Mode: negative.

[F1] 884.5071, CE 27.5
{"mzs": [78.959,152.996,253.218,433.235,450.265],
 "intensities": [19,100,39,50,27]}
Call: Unassigned.

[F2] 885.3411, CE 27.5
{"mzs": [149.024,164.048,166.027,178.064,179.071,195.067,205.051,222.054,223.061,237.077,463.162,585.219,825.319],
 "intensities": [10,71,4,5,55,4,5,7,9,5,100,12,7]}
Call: No annotation.

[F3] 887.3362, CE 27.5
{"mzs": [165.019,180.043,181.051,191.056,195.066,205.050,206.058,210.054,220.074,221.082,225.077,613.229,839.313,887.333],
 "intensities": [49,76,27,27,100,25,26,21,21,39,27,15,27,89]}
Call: Not annotated.

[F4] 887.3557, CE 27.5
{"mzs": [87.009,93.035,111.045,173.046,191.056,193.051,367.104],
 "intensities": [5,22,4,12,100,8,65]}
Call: Unassigned.

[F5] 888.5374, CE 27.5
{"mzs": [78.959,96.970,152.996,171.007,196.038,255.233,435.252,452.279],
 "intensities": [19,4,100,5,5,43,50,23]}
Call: Unassigned.

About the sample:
Species named by the depositors: Coptis chinensis
Mass spectrometer: Q Exactive
Title: Reference metabolome of Coptis chinensis, several tissues, redundant spectra removed
